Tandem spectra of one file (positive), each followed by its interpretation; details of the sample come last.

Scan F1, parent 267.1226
[72.081,20]  [83.049,19]  [93.070,24]  [99.044,98](C5H7O2+)  [105.070,19]  [107.086,20]
[109.065,22]  [116.107,23]  [121.065,19]  [121.101,18]  [127.076,26]  [129.070,49](C10H9+)
[131.086,94](C10H11+)  [133.065,22]  [143.086,26]  [144.057,18]  [145.065,18]  [149.096,21]
[157.065,36]  [159.080,191](C11H11O+)  [160.084,24]  [161.096,54](C11H13O+)  [171.081,31]  [173.060,20]
[173.096,21]  [187.076,145](C12H11O2+)  [189.091,79](C12H13O2+)  [189.128,18]  [191.107,24]  [204.078,60]
[219.102,40]  [221.118,29]  [231.102,44](C14H15O3+)  [231.138,19]  [249.112,999](C14H17O4+)  [250.116,166]
Best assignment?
C14H19O5+; most likely C14H18O5 as [M+H]+. No structure assigned. Estimated probability 0.94. It comes off at 168 s.

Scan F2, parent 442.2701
[58.066,11]  [72.081,545](C4H10N+)  [73.084,24]  [84.081,11]  [100.076,20]  [107.049,164](C7H7O+)
[108.053,14]  [112.112,40](C7H14N+)  [149.060,59](C9H9O2+)  [178.086,12]  [205.134,186](C12H17N2O+)  [206.118,999](C12H16NO2+)
[207.121,127]  [220.133,79](C13H18NO2+)  [223.144,35]  [276.207,62](C16H26N3O+)  [277.191,64](C16H25N2O2+)  [278.195,13]
[294.218,46](C16H28N3O2+)  [425.243,39]  [426.248,10]  [442.270,320](C25H36N3O4+ precursor)
Best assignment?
C25H36N3O4+; most likely C25H35N3O4 as [M+H]+. No structure assigned. Likely class: Phenols. Estimated probability 0.97. It comes off at 157 s.
Candidates for C25H35N3O4 [M+H]+, with the chance of each: NCCCCN(CCCNC(=O)CCc1ccc(O)cc1)C(=O)CCc1ccc(O)cc1 (in silico): 17%; O=C(CCc1ccc(O)cc1)NCCCCNCCCNC(=O)CCc1ccc(O)cc1 (in silico): 3%; something else: 80%

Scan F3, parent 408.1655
[121.065,20]  [123.044,46](C7H7O2+)  [149.060,35]  [167.070,75](C9H11O3+)  [180.102,33]  [253.086,16]
[258.032,46]  [260.029,12]  [264.123,21]  [271.097,58](C16H15O4+)  [272.100,16]  [281.081,103](C17H13O4+)
[282.085,17]  [282.134,92](C14H20NO5+)  [283.097,22]  [283.138,21]  [285.113,15]  [286.027,312]
[287.030,45]  [288.023,68]  [298.084,16]  [301.107,12]  [304.037,145]  [305.041,32]
[306.034,38]  [313.107,515](C18H17O5+)  [314.111,121]  [332.069,24]  [355.118,999](C20H19O6+)  [356.121,240]
[357.124,28]  [362.043,27]  [373.128,160](C20H21O7+)  [374.132,44]
What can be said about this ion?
C20H26NO8+; most likely C20H22O8 as [M+NH4]+. No structure assigned. Estimated probability 0.98. It comes off at 197 s.
Candidates for C20H22O8 [M+NH4]+, with the chance of each: COc1cc(CCC(=O)O)cc(-c2cc(CCC(=O)O)cc(OC)c2O)c1O: 34%; COc1ccc(-c2c(C(=O)O)cc(OC)c(OC)c2OC)c(CCC(=O)O)c1: 5%; something else: 61%

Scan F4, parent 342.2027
[69.070,32]  [70.065,216](C4H8N+)  [72.081,198](C4H10N+)  [81.034,41](C5H5O+)  [83.049,27]  [83.086,35]
[84.081,106](C5H10N+)  [86.096,630](C5H12N+)  [87.044,28]  [87.100,27]  [90.055,202](C3H8NO2+)  [93.070,27]
[95.049,40](C6H7O+)  [99.044,34]  [107.086,29]  [111.081,38]  [114.066,131](C4H8N3O+)  [116.071,251](C5H10NO2+)
[123.081,32]  [126.092,34]  [132.077,999](C4H10N3O2+)  [132.102,44](C6H14NO2+)  [133.081,42]  [163.075,28]
[166.087,29]  [168.102,91](C9H14NO2+)  [175.112,29]  [181.050,44](C9H9O4+)  [183.113,38]  [183.150,64](C10H19N2O+)
[185.165,163](C10H21N2O+)  [193.123,54](C12H17O2+)  [211.133,68](C12H19O3+)  [213.160,67](C11H21N2O2+)  [324.192,30]  [342.202,648](C16H28N3O5+ precursor)
What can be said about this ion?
C16H28N3O5+; most likely C16H27N3O5 as [M+H]+. No structure assigned. Estimated probability 0.85. It comes off at 163 s.

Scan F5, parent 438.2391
[70.065,361](C4H8N+)  [72.081,399](C4H10N+)  [81.034,88](C5H5O+)  [84.044,102](C4H6NO+)  [84.081,261](C5H10N+)  [85.065,43](C5H9O+)
[86.097,367](C5H12N+)  [87.044,50](C4H7O2+)  [95.049,43](C6H7O+)  [98.096,45](C6H12N+)  [99.044,47](C5H7O2+)  [107.049,73](C7H7O+)
[110.072,47](C5H8N3+)  [113.071,76](C5H9N2O+)  [116.071,156](C5H10NO2+)  [118.086,79](C5H12NO2+)  [120.081,145](C8H10N+)  [124.076,47](C7H10NO+)
[129.103,95](C6H13N2O+)  [130.086,75](C6H12NO2+)  [136.087,49](C7H10N3+)  [137.060,51](C8H9O2+)  [155.070,159](C8H11O3+)  [155.118,387](C8H15N2O+)
[163.039,58](C9H7O3+)  [166.087,78](C9H12NO2+)  [172.145,74](C8H18N3O+)  [180.102,169](C10H14NO2+)  [213.076,82]  [225.091,61](C15H13O2+)
[226.107,43](C11H16NO4+)  [251.071,55](C16H11O3+)  [316.155,59](C18H22NO4+)  [421.212,291](C25H29N2O4+)  [422.215,73]  [438.238,999](C25H32N3O4+ precursor)
Which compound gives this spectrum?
The ion is C25H32N3O4+. Estimated probability 0.92. It comes off at 157 s.
Candidates for C25H31N3O4 [M+H]+, with the chance of each: Lunarine, O=C1CCC23C=CC(=O)NCCCCNCCCNC(=O)C=Cc4ccc(c2c4)OC3C1: 24%; something else: 76%

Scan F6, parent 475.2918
[70.065,766](C4H8N+)  [71.069,34]  [72.081,130](C4H10N+)  [81.034,20]  [84.081,36]  [86.096,51](C5H12N+)
[87.044,17]  [89.060,22]  [116.071,16]  [120.081,234](C8H10N+)  [121.084,20]  [126.092,17]
[127.076,14]  [133.086,16]  [135.081,14]  [137.060,18]  [149.096,13]  [166.086,40](C9H12NO2+)
[168.102,26]  [171.076,25]  [180.102,118](C10H14NO2+)  [183.150,21]  [184.108,15]  [219.149,93](C13H19N2O+)
[220.152,15]  [229.155,999](C11H21N2O3+)  [230.158,117]  [244.097,70](C14H14NO3+)  [246.113,23]  [247.144,22]
[272.091,39]  [290.102,144](C15H16NO5+)  [303.170,28]  [307.129,345](C15H19N2O5+)  [351.155,19]  [352.151,117]
Best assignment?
C25H39N4O5+; most likely C25H38N4O5 as [M+H]+. No structure assigned. Likely class: Polypeptides. Estimated probability 0.97. It comes off at 184 s.
Candidates for C25H38N4O5 [M+H]+, with the chance of each: CCC(C)C(NC(=O)C1CCCN1C(=O)C(Cc1ccccc1)NC(=O)C(N)C(C)C)C(=O)O (in silico): 8%; CC(C)CC(NC(=O)C1CCCN1C(=O)C(Cc1ccccc1)NC(=O)C(N)C(C)C)C(=O)O (in silico): 7%; something else: 85%

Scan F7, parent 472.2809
[70.065,78](C4H8N+)  [72.081,999](C4H10N+)  [84.081,70](C5H10N+)  [86.096,99](C5H12N+)  [100.076,46](C5H10NO+)  [107.049,160](C7H7O+)
[112.112,73](C7H14N+)  [116.071,63](C5H10NO2+)  [137.060,183](C8H9O2+)  [145.076,68](C9H9N2+)  [149.060,78](C9H9O2+)  [149.071,49](C8H9N2O+)
[172.063,126](C10H8N2O+•)  [179.071,52](C10H11O3+)  [189.066,83](C10H9N2O2+)  [205.134,185](C12H17N2O+)  [206.118,978](C12H16NO2+)  [207.121,141]
[220.133,47](C13H18NO2+)  [235.144,135](C13H19N2O2+)  [236.128,681](C13H18NO3+)  [237.132,119]  [250.144,54](C14H20NO3+)  [276.207,57](C16H26N3O+)
[277.191,51](C16H25N2O2+)  [289.108,748](C16H17O5+)  [290.112,156]  [306.135,131]  [306.219,46](C17H28N3O2+)  [307.119,91]
[307.202,40](C17H27N2O3+)  [308.103,198]  [324.145,154]  [326.113,61]  [455.254,48](C26H35N2O5+)  [472.281,400](C26H38N3O5+ precursor)
Best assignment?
C26H38N3O5+; most likely C26H37N3O5 as [M+H]+. No structure assigned. Likely class: Phenols. Estimated probability 0.91. It comes off at 160 s.
Candidates for C26H37N3O5 [M+H]+, with the chance of each: COc1cc(CCC(=O)NCCCN(CCCCN)C(=O)CCc2ccc(O)cc2)ccc1O (in silico): 12%; COc1cc(CCC(=O)N(CCCCN)CCCNC(=O)CCc2ccc(O)cc2)ccc1O (in silico): 5%; something else: 83%

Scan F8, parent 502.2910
[69.034,45](C4H5O+)  [70.065,201](C4H8N+)  [72.081,354](C4H10N+)  [81.034,61](C5H5O+)  [84.081,135](C5H10N+)  [86.096,243](C5H12N+)
[89.060,46]  [91.889,46]  [95.049,56](C6H7O+)  [99.044,58](C5H7O2+)  [100.076,46](C5H10NO+)  [101.060,45](C5H9O2+)
[110.071,39]  [111.044,75](C6H7O2+)  [120.081,50](C8H10N+)  [129.103,48](C6H13N2O+)  [130.087,59](C6H12NO2+)  [136.076,39]
[137.060,306](C8H9O2+)  [141.055,54](C7H9O3+)  [155.071,78](C8H11O3+)  [179.071,61](C10H11O3+)  [180.102,59](C10H14NO2+)  [206.118,64](C12H16NO2+)
[229.155,47](C11H21N2O3+)  [235.145,95](C13H19N2O2+)  [236.128,999](C13H18NO3+)  [237.132,114]  [250.144,67](C14H20NO3+)  [268.191,132](C15H26NO3+)
[269.194,54]  [289.109,122]  [290.112,216]  [291.114,41]  [307.202,43](C17H27N2O3+)  [502.290,250](C27H40N3O6+ precursor)
What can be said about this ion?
C27H40N3O6+; most likely C27H39N3O6 as [M+H]+. No structure assigned. Estimated probability 0.92. It comes off at 164 s.
Candidates for C27H39N3O6 [M+H]+, with the chance of each: COc1cc(CCC(=O)NCCCCNCCCNC(=O)CCc2ccc(O)c(OC)c2)ccc1O (in silico): 7%; COc1cc(CCC(=O)NCCCN(CCCCN)C(=O)CCc2ccc(O)c(OC)c2)ccc1O (in silico): 3%; something else: 90%

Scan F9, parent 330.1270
[81.070,61](C6H9+)  [86.097,75](C5H12N+)  [93.070,87](C7H9+)  [95.049,50](C6H7O+)  [95.086,71](C7H11+)  [99.044,83](C5H7O2+)
[107.086,67](C8H11+)  [116.071,88](C5H10NO2+)  [119.086,58](C9H11+)  [120.081,294](C8H10N+)  [123.044,89](C7H7O2+)  [123.081,46](C8H11O+)
[125.096,81](C8H13O+)  [127.076,100](C7H11O2+)  [133.101,50](C10H13+)  [135.081,584](C9H11O+)  [136.076,81](C8H10NO+ from *c1ncc(C)c(OC)c1C)  [149.060,85](C9H9O2+)
[149.071,536](C8H9N2O+ from *c1nc2ccc(OC)cc2[nH]1)  [149.096,55](C10H13O+)  [150.074,55]  [150.091,182](C9H12NO+ from *Cc1ncc(C)c(OC)c1C)  [151.099,165](C9H13NO+•)  [163.075,443](C10H11O2+)
[168.102,395](C9H14NO2+)  [181.086,137]  [182.064,999](C9H12NOS+ from *SCc1ncc(C)c(OC)c1C)  [183.067,98]  [267.160,62]  [277.143,49]
[277.180,46]  [295.154,65]  [295.191,57]  [297.147,176](C17H19N3O2+•)  [298.150,51]  [330.127,986](C17H20N3O2S+ precursor)
Annotation?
Ufiprazole, COc1ccc2nc(SCc3ncc(C)c(OC)c3C)[nH]c2c1; C17H19N3O2S, [M+H]+. No standard was run. Likely class: Benzimidazoles. Estimated probability 0.92. It comes off at 187 s.
Candidates for C17H19N3O2S [M+H]+, with the chance of each: Ufiprazole, COc1ccc2nc(SCc3ncc(C)c(OC)c3C)[nH]c2c1: 92%; something else: 8%

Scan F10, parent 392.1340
[57.070,51](C4H9+)  [71.086,118](C5H11+)  [84.081,28]  [86.097,67]  [107.049,34]  [120.081,70]
[121.065,30]  [123.044,39]  [149.023,576](C8H5O3+)  [149.060,301](C9H9O2+)  [150.027,66]  [151.039,31]
[153.055,35]  [161.060,111](C10H9O2+)  [167.034,86](C8H7O4+)  [167.070,138](C9H11O3+)  [181.050,47](C9H9O4+)  [195.066,211](C10H11O4+)
[203.071,185](C12H11O3+)  [204.074,32]  [208.097,29]  [219.026,215]  [221.081,28]  [233.165,29]
[267.134,43]  [271.097,43](C16H15O4+)  [297.076,336](C17H13O5+)  [298.079,71]  [311.091,28]  [314.079,36]
[321.077,40]  [329.111,334](C14H19NO8+•)  [330.114,31]  [347.121,140]  [357.097,999](C19H17O7+)  [358.100,245]
What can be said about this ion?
The ion is C19H22NO8+. Estimated probability 0.95. It comes off at 188 s.

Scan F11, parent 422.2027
[69.034,65](C4H5O+)  [70.065,165]  [72.081,118]  [81.034,104](C5H5O+)  [81.070,64](C6H9+)  [84.081,154]
[86.096,339]  [91.888,72]  [99.044,125](C5H7O2+)  [109.101,74](C8H13+)  [116.071,85]  [120.081,109]
[129.070,65](C10H9+)  [133.101,68](C10H13+)  [136.076,88]  [137.096,385](C9H13O+)  [147.080,84](C10H11O+)  [151.075,51](C9H11O2+)
[159.080,68](C11H11O+)  [161.096,934](C11H13O+)  [162.099,79]  [163.112,86](C11H15O+)  [165.091,999](C10H13O2+)  [166.086,102](C9H12NO2+)
[166.094,143]  [179.106,65](C11H15O2+)  [180.102,61](C10H14NO2+)  [187.075,51](C12H11O2+)  [189.091,269](C12H13O2+)  [190.095,66]
[206.117,50](C12H16NO2+)  [207.102,939](C12H15O3+)  [208.105,116]  [225.112,213](C12H17O4+)  [249.112,912]  [250.115,263]
Which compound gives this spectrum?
The ion is C18H32NO10+. Estimated probability 0.99. It comes off at 167 s.

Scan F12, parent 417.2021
[70.065,19]  [72.081,548](C4H10N+)  [73.084,31]  [84.081,19]  [86.096,53](C5H12N+)  [89.107,15]
[116.071,15]  [123.044,264](C7H7O2+)  [124.048,18]  [137.060,11]  [165.055,214](C9H9O3+)  [166.058,18]
[194.082,11]  [235.144,52](C13H19N2O2+)  [236.128,999](C13H18NO3+)  [237.131,139]  [238.134,10]  [253.155,709](C13H21N2O3+)
[254.158,102]  [417.202,192](C22H29N2O6+ precursor)
What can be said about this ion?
C22H29N2O6+; most likely C22H28N2O6 as [M+H]+. No structure assigned. Likely class: Phenols. Estimated probability 0.99. It comes off at 158 s.
Candidates for C22H28N2O6 [M+H]+, with the chance of each: O=C(CCc1ccc(O)c(O)c1)NCCCCNC(=O)CCc1ccc(O)c(O)c1 (in silico): 20%; O=C(CCc1ccc(O)cc1O)NCCCCNC(=O)CCc1ccc(O)cc1O: 4%; something else: 76%

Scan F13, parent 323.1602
[55.055,10]  [83.086,16]  [96.081,11]  [124.076,193](C7H10NO+)  [125.079,16]  [126.092,77](C7H12NO+)
[136.076,84](C8H10NO+)  [138.092,11]  [164.071,999](C9H10NO2+)  [165.074,94]  [182.081,919](C9H12NO3+)  [183.085,86]
Identity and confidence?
Best ion formula, uncertain: C16H23N2O5+. Estimated probability 0.51. It comes off at 163 s.

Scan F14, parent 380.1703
[67.055,12]  [69.034,11]  [70.065,15]  [81.034,10]  [84.081,17]  [86.097,28]
[93.070,14]  [95.049,26]  [99.044,27]  [111.044,11]  [116.071,55]  [121.065,491](C8H9O+)
[122.068,34]  [123.044,999](C7H7O2+)  [123.081,15]  [124.048,67]  [125.060,11]  [128.071,17]
[131.050,13]  [137.060,60](C8H9O2+)  [146.081,41]  [149.060,968](C9H9O2+)  [149.096,11]  [150.063,105]
[155.070,60](C8H11O3+)  [167.070,54](C9H11O3+)  [179.070,18]  [180.102,22]  [235.021,68]  [291.196,17]
Best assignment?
C19H26NO7+; most likely C19H22O7 as [M+NH4]+. No structure assigned. Estimated probability 0.96. It comes off at 186 s.

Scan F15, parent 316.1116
[70.065,12]  [72.081,11]  [84.081,13]  [86.096,252](C5H12N+)  [87.100,11]  [93.070,39]
[95.049,14]  [99.044,15]  [120.081,258](C8H10N+)  [121.084,22]  [132.102,26]  [135.055,375](C7H7N2O+)
[136.059,29]  [136.076,68](C8H10NO+)  [150.091,113](C9H12NO+)  [151.099,107](C9H13NO+•)  [157.134,199]  [158.137,17]
[158.154,12]  [168.102,427](C9H14NO2+)  [169.105,45]  [182.064,999](C9H12NOS+)  [183.067,100]  [184.059,31]
[185.129,72]  [263.128,10]  [282.124,27]  [283.131,157](C16H17N3O2+•)  [284.135,38]  [299.139,11]
[316.111,716](C16H18N3O2S+ precursor)
Annotation?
The ion is C16H18N3O2S+. Likely class: Benzimidazoles. Estimated probability 1.00. It comes off at 156 s.

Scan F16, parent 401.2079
[70.065,55](C4H8N+)  [72.081,880](C4H10N+)  [73.084,52]  [84.081,35]  [86.096,101](C5H12N+)  [107.049,291](C7H7O+)
[116.071,21]  [121.065,16]  [123.044,218](C7H7O2+)  [124.047,18]  [129.102,19]  [137.060,17]
[148.087,61]  [149.060,93](C9H9O2+)  [165.055,175](C9H9O3+)  [166.058,17]  [172.063,26]  [178.087,23]
[180.102,22]  [219.149,61](C13H19N2O+)  [220.133,999](C13H18NO2+)  [221.137,140]  [235.144,56](C13H19N2O2+)  [236.128,937](C13H18NO3+)
[237.132,160]  [237.160,661](C13H21N2O2+)  [238.163,113]  [253.155,707](C13H21N2O3+)  [254.158,90]  [265.108,100](C14H17O5+)
[266.112,34]  [289.108,98](C16H17O5+)  [290.112,34]  [383.161,25]  [384.165,18]  [401.209,333](C22H29N2O5+ precursor)
Identity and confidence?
C22H29N2O5+; most likely C22H28N2O5 as [M+H]+. No structure assigned. Likely class: Phenols. Estimated probability 0.97. It comes off at 168 s.
Candidates for C22H28N2O5 [M+H]+, with the chance of each: O=C(CCc1ccc(O)cc1)NCCCCNC(=O)CCc1ccc(O)c(O)c1 (in silico): 21%; something else: 79%

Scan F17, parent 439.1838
[56.050,14](C3H6N+)  [70.065,92](C4H8N+)  [72.081,54](C4H10N+)  [81.034,20](C5H5O+)  [82.065,13](C5H8N+)  [84.045,18](C4H6NO+)
[84.081,75](C5H10N+)  [85.028,19](C4H5O2+)  [86.097,115](C5H12N+)  [87.044,21](C4H7O2+)  [91.889,20]  [110.072,17]
[115.039,15](C5H7O3+)  [116.071,25](C5H10NO2+)  [120.081,35](C8H10N+)  [124.076,15](C7H10NO+)  [128.071,13](C6H10NO2+)  [130.050,14](C5H8NO3+)
[130.087,18](C6H12NO2+)  [132.102,23](C6H14NO2+)  [137.060,15](C8H9O2+)  [147.045,20](C9H7O2+)  [155.070,22](C8H11O3+)  [156.077,17]
[166.087,17](C9H12NO2+)  [167.082,12](C8H11N2O2+)  [180.102,32](C10H14NO2+)  [195.066,13](C10H11O4+)  [215.139,15](C10H19N2O3+)  [241.118,16](C11H17N2O4+)
[283.915,12]  [308.158,13]  [316.154,72](C18H22NO4+)  [376.382,13]  [420.862,12]  [439.184,999](C22H28N2NaO6+ precursor)
What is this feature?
C22H28N2NaO6+; most likely C22H28N2O6 as [M+Na]+. No structure assigned. Likely class: Phenols. Another ion of the same compound would help confirm this. Estimated probability 0.93. It comes off at 159 s.

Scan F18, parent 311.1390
[71.049,17]  [81.070,15]  [93.070,15]  [95.085,24]  [99.044,28]  [107.049,874](C7H7O+)
[107.086,19]  [108.053,70]  [109.065,22]  [110.060,15]  [114.055,30]  [116.071,15]
[119.086,17]  [123.081,18]  [124.076,300](C7H10NO+)  [125.096,18]  [126.092,22]  [138.092,58](C8H12NO+)
[144.081,50](C10H10N+)  [146.060,308](C9H8NO+)  [147.064,32]  [154.086,28]  [166.086,95](C9H12NO2+)  [168.102,162](C9H14NO2+)
[169.105,16]  [170.060,18]  [188.071,999](C11H10NO2+)  [189.074,124]  [206.118,21]  [217.061,22]
[234.112,32]  [248.128,20]  [276.123,21]  [294.113,150](C18H16NO3+)  [294.133,47]  [295.116,45]
What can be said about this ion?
C18H19N2O3+; most likely C18H18N2O3 as [M+H]+. No structure assigned. Estimated probability 0.98. It comes off at 177 s.

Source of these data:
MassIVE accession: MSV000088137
